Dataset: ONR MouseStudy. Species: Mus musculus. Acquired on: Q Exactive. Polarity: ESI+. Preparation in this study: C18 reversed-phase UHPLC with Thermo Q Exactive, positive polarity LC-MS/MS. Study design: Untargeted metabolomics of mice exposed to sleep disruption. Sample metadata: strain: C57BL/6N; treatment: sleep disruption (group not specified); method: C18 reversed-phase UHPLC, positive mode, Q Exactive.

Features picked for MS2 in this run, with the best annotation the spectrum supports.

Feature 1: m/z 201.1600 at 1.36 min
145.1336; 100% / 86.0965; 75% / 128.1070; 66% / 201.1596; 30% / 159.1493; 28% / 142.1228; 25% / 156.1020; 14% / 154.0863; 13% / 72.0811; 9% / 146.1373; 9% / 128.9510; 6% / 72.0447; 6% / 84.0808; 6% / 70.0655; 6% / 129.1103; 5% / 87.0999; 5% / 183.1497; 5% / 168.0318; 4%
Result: [M+H]+ of C10H20N2O2; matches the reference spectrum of O=C(C)NCCCCCNC(=O)CC. No standard was run, so an isomer is possible.
Assigned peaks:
- 201.1596 C10H21N2O2+ (precursor)
- 183.1497 C10H19N2O+ loss of H2O
- 159.1493 C8H19N2O+ loss of C2H2O
- 145.1336 C7H17N2O+ (*NCCCCCNC(C)=O)
- 142.1228 C8H16NO+ (*CCCCCNC(=O)CC)
- 128.1070 C7H14NO+ loss of C3H7NO
- 86.0965 C5H12N+
- 84.0808 C5H10N+
- 72.0811 C4H10N+
- 72.0447 C3H6NO+
- 70.0655 C4H8N+

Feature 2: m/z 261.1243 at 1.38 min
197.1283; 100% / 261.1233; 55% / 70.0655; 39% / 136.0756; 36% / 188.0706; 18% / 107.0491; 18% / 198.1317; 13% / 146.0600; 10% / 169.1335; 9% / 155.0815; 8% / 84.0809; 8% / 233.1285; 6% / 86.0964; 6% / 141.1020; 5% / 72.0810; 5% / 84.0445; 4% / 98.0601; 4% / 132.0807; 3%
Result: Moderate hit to cyclo(tyrosyl-prolyl), C(c1ccc(O)cc1)C1N=C(O)C2CCCN2C1=O; C14H16N2O3 as [M+H]+. The formula is firmer than the structure.
Assigned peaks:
- 261.1233 C14H17N2O3+ (precursor)
- 155.0815 C7H11N2O2+
- 141.1020 C7H13N2O+
- 136.0756 C8H10NO+
- 107.0491 C7H7O+
- 84.0445 C4H6NO+
- 70.0655 C4H8N+

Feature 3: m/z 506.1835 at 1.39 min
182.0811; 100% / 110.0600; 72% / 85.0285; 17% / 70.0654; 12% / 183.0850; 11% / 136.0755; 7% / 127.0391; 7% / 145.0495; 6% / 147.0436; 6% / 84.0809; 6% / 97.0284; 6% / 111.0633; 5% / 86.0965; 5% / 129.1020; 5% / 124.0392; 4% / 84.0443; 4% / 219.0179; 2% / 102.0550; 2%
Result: Ion formula C21H32NO13+; adduct and structure open.
Assigned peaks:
- 182.0811 C9H12NO3+
- 147.0436 C9H7O2+
- 145.0495 C6H9O4+
- 136.0755 C8H10NO+
- 127.0391 C6H7O3+
- 110.0600 C6H8NO+
- 97.0284 C5H5O2+
- 86.0965 C5H12N+
- 85.0285 C4H5O2+
- 84.0809 C5H10N+
- 70.0654 C4H8N+

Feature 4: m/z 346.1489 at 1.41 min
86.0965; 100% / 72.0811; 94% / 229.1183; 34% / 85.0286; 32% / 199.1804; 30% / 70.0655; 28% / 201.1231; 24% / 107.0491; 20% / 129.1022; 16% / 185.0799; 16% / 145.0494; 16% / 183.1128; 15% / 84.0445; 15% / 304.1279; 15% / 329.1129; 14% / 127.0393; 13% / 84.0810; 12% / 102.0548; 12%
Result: Ion formula C15H24NO8+; adduct and structure open.
Assigned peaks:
- 185.0799 C9H13O4+
- 145.0494 C6H9O4+
- 127.0393 C6H7O3+
- 107.0491 C7H7O+
- 85.0286 C4H5O2+

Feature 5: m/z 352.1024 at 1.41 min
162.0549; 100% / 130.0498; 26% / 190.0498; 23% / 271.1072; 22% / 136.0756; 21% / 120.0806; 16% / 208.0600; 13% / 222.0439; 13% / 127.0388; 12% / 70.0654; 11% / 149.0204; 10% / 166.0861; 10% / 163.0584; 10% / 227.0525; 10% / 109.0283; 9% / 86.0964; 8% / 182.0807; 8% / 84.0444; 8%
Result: Ion formula C16H18NO8+; adduct and structure open.
Assigned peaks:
- 208.0600 C10H10NO4+
- 190.0498 C10H8NO3+
- 182.0807 C9H12NO3+
- 166.0861 C9H12NO2+
- 162.0549 C9H8NO2+
- 136.0756 C8H10NO+
- 130.0498 C5H8NO3+
- 127.0388 C6H7O3+
- 120.0806 C8H10N+
- 109.0283 C6H5O2+
- 86.0964 C5H12N+
- 84.0444 C4H6NO+
- 70.0654 C4H8N+

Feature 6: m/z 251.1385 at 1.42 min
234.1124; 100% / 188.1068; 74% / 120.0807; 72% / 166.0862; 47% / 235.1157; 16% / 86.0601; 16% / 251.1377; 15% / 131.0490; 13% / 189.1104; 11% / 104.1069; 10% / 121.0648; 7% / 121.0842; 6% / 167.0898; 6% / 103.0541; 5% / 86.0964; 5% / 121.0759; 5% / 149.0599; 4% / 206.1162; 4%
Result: Ion C13H19N2O3+, likely [M+H]+ of C13H18N2O3; structure open.
Ranked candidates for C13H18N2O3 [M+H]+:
- 2-(4-aminobutanoylamino)-3-phenylpropanoic acid, NCCCC(=O)NC(Cc1ccccc1)C(=O)O (in silico): 0.21
- none of these: 0.79
Assigned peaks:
- 251.1377 C13H19N2O3+ (precursor)
- 234.1124 C13H16NO3+ loss of NH3
- 188.1068 C12H14NO+ loss of CH5NO2
- 166.0862 C9H12NO2+ loss of C4H7NO
- 149.0599 C9H9O2+
- 131.0490 C9H7O+
- 121.0759 C7H9N2+
- 121.0648 C8H9O+
- 120.0807 C8H10N+
- 104.1069 C5H14NO+
- 103.0541 C8H7+
- 86.0964 C5H12N+
- 86.0601 C4H8NO+

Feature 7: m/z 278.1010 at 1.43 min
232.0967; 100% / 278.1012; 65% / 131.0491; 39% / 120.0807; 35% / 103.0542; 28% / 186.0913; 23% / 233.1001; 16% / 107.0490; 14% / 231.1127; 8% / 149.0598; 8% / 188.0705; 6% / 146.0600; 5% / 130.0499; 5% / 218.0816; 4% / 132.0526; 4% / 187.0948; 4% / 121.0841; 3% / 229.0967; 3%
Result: Ion C14H16NO5+, likely [M+H]+ of C14H15NO5; structure open.
Ranked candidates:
- O=C(O)C1CCC(=O)N1C(Cc1ccccc1)C(=O)O as [M+H]+ (in silico): 0.15
- O=C(O)C1CC(=O)N(C(Cc2ccccc2)C(=O)O)C1 as [M+H]+: 0.08
- 2-[[(1R)-1-carboxy-2-phenylethyl]amino]pentanedioic acid, O=C(O)CCC(NC(Cc1ccccc1)C(=O)O)C(=O)O as [M+H-H2O]+: 0.03
- none of these: 0.74
Assigned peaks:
- 278.1012 C14H16NO5+ (precursor)
- 232.0967 C13H14NO3+ loss of CH2O2
- 218.0816 C12H12NO3+ loss of C2H4O2
- 188.0705 C11H10NO2+ loss of C3H6O3
- 186.0913 C12H12NO+ loss of C2H4O4
- 149.0598 C9H9O2+
- 146.0600 C9H8NO+
- 131.0491 C9H7O+
- 130.0499 C5H8NO3+
- 120.0807 C8H10N+
- 107.0490 C7H7O+
- 103.0542 C8H7+

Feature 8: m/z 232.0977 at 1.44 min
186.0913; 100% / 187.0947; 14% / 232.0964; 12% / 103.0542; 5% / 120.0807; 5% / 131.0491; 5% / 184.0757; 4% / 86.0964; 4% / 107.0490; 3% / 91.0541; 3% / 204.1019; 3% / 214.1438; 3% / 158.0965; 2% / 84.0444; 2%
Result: Ion formula C13H14NO3+; adduct and structure open.
Ranked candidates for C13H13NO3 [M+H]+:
- O=C(O)C(Cc1ccccc1)N1CC=CC1=O (in silico): 0.08
- 2-(furan-2-ylamino)-3-phenylpropanoic acid, O=C(O)C(Cc1ccccc1)Nc1ccco1: 0.04
- none of these: 0.88
Assigned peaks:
- 232.0964 C13H14NO3+ (precursor)
- 186.0913 C12H12NO+ loss of CH2O2
- 184.0757 C12H10NO+ loss of CH4O2
- 131.0491 C9H7O+
- 120.0807 C8H10N+
- 103.0542 C8H7+

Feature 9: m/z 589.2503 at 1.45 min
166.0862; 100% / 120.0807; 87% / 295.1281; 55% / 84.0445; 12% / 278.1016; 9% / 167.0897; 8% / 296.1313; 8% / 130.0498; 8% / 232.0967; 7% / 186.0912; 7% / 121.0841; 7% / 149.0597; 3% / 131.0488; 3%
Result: Ion formula C28H37N4O10+; adduct and structure open.
Assigned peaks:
- 295.1281 C14H19N2O5+
- 278.1016 C14H16NO5+
- 232.0967 C13H14NO3+
- 186.0912 C12H12NO+
- 166.0862 C9H12NO2+
- 130.0498 C5H8NO3+
- 120.0807 C8H10N+
- 84.0445 C4H6NO+

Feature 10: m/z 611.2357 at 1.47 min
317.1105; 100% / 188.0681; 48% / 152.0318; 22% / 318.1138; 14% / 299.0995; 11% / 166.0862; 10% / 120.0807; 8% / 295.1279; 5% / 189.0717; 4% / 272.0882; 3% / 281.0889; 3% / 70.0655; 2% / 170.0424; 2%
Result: Ion formula C28H36N4NaO10+; adduct and structure open.
Assigned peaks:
- 188.0681 C9H11NNaO2+
- 166.0862 C9H12NO2+
- 152.0318 C5H7NNaO3+
- 120.0807 C8H10N+

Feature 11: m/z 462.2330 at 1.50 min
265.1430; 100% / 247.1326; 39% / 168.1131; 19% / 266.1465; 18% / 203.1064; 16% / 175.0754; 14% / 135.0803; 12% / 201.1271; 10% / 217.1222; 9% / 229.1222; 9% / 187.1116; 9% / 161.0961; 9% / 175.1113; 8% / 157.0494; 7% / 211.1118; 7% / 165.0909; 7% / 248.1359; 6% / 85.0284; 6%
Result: Ion C21H36NO10+, likely [M+NH4]+ of C21H32O10; structure open.
Ranked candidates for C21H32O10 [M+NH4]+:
- dihydrophaseic acid 4-O-glucoside, CC(C=CC1(O)C2(C)COC1(C)CC(OC1OC(CO)C(O)C(O)C1O)C2)=CC(=O)O: 0.27
- CC1C2(OC3OC(CO)C(O)C(O)C3O)CC34CC(=O)OC3(CC(O)C4C)C1(C)CO2: 0.05
- none of these: 0.68
Assigned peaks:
- 265.1430 C15H21O4+
- 247.1326 C15H19O3+
- 229.1222 C15H17O2+
- 217.1222 C14H17O2+
- 211.1118 C15H15O+
- 203.1064 C13H15O2+
- 201.1271 C14H17O+
- 187.1116 C13H15O+
- 175.1113 C12H15O+
- 175.0754 C11H11O2+
- 165.0909 C10H13O2+
- 161.0961 C11H13O+
- 157.0494 C7H9O4+
- 135.0803 C9H11O+
- 85.0284 C4H5O2+

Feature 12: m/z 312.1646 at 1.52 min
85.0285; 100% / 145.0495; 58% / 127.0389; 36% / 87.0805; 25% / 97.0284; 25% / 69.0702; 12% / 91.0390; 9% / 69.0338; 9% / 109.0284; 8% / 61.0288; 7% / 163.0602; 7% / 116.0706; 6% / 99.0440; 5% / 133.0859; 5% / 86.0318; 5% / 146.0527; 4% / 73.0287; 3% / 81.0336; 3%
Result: Ion C12H26NO8+, likely [M+NH4]+ of C12H22O8; structure open.
Assigned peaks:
- 163.0602 C6H11O5+
- 145.0495 C6H9O4+
- 133.0859 C6H13O3+
- 127.0389 C6H7O3+
- 109.0284 C6H5O2+
- 99.0440 C5H7O2+
- 97.0284 C5H5O2+
- 91.0390 C3H7O3+
- 87.0805 C5H11O+
- 85.0285 C4H5O2+
- 69.0702 C5H9+
- 69.0338 C4H5O+
- 61.0288 C2H5O2+

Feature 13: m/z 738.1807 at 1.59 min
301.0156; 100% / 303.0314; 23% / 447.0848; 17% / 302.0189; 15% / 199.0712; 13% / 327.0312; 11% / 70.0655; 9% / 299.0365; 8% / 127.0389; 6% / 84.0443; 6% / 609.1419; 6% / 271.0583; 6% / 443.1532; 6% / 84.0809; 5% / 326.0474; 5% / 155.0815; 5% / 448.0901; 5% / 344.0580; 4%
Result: Precursor ion composition C20H41N3O24P+; no structure assigned.
Assigned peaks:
- 199.0712 C8H11N2O4+
- 155.0815 C7H11N2O2+
- 127.0389 C6H7O3+
- 84.0809 C5H10N+
- 84.0443 C4H6NO+
- 70.0655 C4H8N+

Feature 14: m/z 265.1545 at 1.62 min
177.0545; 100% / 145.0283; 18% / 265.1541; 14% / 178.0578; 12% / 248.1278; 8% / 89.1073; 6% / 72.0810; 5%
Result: Feruloylputrescine, C14H20N2O3, [M+H]+, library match (level 2). SMILES COc1cc(C=CC(=O)NCCCCN)ccc1O.
Assigned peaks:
- 265.1541 C14H21N2O3+ (precursor)
- 248.1278 C14H18NO3+ loss of NH3
- 177.0545 C10H9O3+ feruloyl acylium
- 145.0283 C9H5O2+
- 89.1073 C4H13N2+ (*NCCCCN)
- 72.0810 C4H10N+ (*CCCCN)

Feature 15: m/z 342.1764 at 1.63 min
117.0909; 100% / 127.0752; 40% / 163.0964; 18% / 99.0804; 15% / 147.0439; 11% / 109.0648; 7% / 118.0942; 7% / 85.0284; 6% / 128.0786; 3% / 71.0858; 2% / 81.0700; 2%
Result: Ion C13H28NO9+, likely [M+NH4]+ of C13H24O9; structure open. Likely class: Fatty Acyls.
Assigned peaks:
- 163.0964 C7H15O4+
- 147.0439 C9H7O2+
- 127.0752 C7H11O2+
- 117.0909 C6H13O2+
- 109.0648 C7H9O+
- 99.0804 C6H11O+
- 85.0284 C4H5O2+

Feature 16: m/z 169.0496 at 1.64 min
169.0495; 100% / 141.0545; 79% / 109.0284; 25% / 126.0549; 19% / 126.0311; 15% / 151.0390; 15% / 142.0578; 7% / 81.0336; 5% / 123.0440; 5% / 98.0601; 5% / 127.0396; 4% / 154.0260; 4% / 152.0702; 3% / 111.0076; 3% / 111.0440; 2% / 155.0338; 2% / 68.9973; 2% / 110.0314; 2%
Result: Ion C8H9O4+, likely [M+H]+ of C8H8O4; structure open.
Ranked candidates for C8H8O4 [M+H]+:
- 2,6-Dimethoxyquinone, COC1=CC(=O)C=C(OC)C1=O: 0.30
- 2,5-Dimethoxy-1,4-benzoquinone, COC1=CC(=O)C(OC)=CC1=O: 0.17
- 4,5-dimethoxycyclohexa-3,5-diene-1,2-dione, COC1=CC(=O)C(=O)C=C1OC: 0.09
- 3,5-dimethoxycyclohexa-3,5-diene-1,2-dione, COC1=CC(=O)C(=O)C(OC)=C1: 0.05
- none of these: 0.39
Assigned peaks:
- 169.0495 C8H9O4+ (precursor)
- 151.0390 C8H7O3+ loss of H2O
- 141.0545 C7H9O3+ loss of CO
- 127.0396 C6H7O3+ loss of C2H2O
- 126.0311 C6H6O3+•
- 123.0440 C7H7O2+ loss of CH2O2
- 109.0284 C6H5O2+ loss of C2H4O2
- 81.0336 C5H5O+ loss of C3H4O3

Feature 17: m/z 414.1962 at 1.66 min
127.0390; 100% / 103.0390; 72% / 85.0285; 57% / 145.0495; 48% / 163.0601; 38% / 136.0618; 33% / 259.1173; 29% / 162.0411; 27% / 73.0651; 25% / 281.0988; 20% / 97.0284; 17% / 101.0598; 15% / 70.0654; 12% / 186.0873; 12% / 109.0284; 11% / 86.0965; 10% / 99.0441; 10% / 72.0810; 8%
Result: Ion C16H32NO11+, likely [M+NH4]+ of C16H28O11; structure open.
Assigned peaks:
- 163.0601 C6H11O5+
- 145.0495 C6H9O4+
- 127.0390 C6H7O3+
- 109.0284 C6H5O2+
- 103.0390 C4H7O3+
- 101.0598 C5H9O2+
- 99.0441 C5H7O2+
- 97.0284 C5H5O2+
- 85.0285 C4H5O2+
- 73.0651 C4H9O+

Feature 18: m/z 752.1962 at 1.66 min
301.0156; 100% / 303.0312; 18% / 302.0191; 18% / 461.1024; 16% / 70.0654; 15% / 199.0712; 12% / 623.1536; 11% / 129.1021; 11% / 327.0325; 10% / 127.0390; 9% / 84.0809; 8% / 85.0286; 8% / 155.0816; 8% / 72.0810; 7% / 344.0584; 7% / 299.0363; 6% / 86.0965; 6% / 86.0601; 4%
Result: Level 4: C21H43N3O24P+.
Assigned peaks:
- 623.1536 C16H36N2O21P+
- 199.0712 C8H11N2O4+
- 155.0816 C7H11N2O2+
- 129.1021 C6H13N2O+
- 127.0390 C6H7O3+
- 86.0965 C5H12N+
- 86.0601 C4H8NO+
- 85.0286 C4H5O2+
- 84.0809 C5H10N+
- 72.0810 C4H10N+
- 70.0654 C4H8N+

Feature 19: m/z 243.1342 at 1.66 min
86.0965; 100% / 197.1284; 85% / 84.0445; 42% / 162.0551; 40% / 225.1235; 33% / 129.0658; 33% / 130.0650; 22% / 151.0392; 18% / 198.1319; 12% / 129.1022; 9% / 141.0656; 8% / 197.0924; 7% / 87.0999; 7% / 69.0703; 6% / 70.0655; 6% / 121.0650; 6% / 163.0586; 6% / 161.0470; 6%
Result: Ion C11H19N2O4+, likely [M+H]+ of C11H18N2O4; structure open.
Ranked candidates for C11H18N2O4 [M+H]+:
- 3-(5-butan-2-yl-3,6-dioxopiperazin-2-yl)propanoic acid, CCC(C)C1NC(=O)C(CCC(=O)O)NC1=O: 0.07
- PyroglutamylIsoleucine, CCC(C)C(NC(=O)C1CCC(=O)N1)C(=O)O: 0.06
- Pyroglutamylleucine, CC(C)CC(NC(=O)C1CCC(=O)N1)C(=O)O: 0.05
- none of these: 0.82
Assigned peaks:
- 225.1235 C11H17N2O3+ loss of H2O
- 197.1284 C10H17N2O2+ loss of CH2O2
- 197.0924 C9H13N2O3+ loss of C2H6O
- 162.0551 C9H8NO2+ loss of C2H11NO2
- 151.0392 C8H7O3+ loss of C3H12N2O
- 141.0656 C6H9N2O2+
- 130.0650 C9H8N+
- 129.1022 C6H13N2O+
- 129.0658 C5H9N2O2+
- 121.0650 C8H9O+
- 86.0965 C5H12N+
- 84.0445 C4H6NO+
- 70.0655 C4H8N+
- 69.0703 C5H9+

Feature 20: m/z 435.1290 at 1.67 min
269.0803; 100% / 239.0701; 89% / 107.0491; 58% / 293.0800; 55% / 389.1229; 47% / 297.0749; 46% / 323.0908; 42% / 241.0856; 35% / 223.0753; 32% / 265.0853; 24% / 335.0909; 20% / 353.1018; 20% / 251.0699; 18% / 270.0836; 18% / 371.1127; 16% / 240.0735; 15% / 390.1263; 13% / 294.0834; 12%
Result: Ion C21H23O10+, likely [M+H]+ of C21H22O10; structure open.
Ranked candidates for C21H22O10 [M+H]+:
- O=C1c2ccc(O)c(C3OC(CO)C(O)C(O)C3O)c2OC1(O)Cc1ccc(O)cc1: 0.24
- none of these: 0.76
Assigned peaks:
- 389.1229 C20H21O8+ loss of CH2O2
- 371.1127 C20H19O7+ loss of CH2O2 + H2O
- 353.1018 C20H17O6+ loss of CH6O4
- 335.0909 C20H15O5+
- 323.0908 C19H15O5+
- 297.0749 C17H13O5+
- 293.0800 C18H13O4+
- 269.0803 C16H13O4+
- 265.0853 C17H13O3+
- 251.0699 C16H11O3+
- 241.0856 C15H13O3+
- 239.0701 C15H11O3+
- 223.0753 C15H11O2+
- 107.0491 C7H7O+
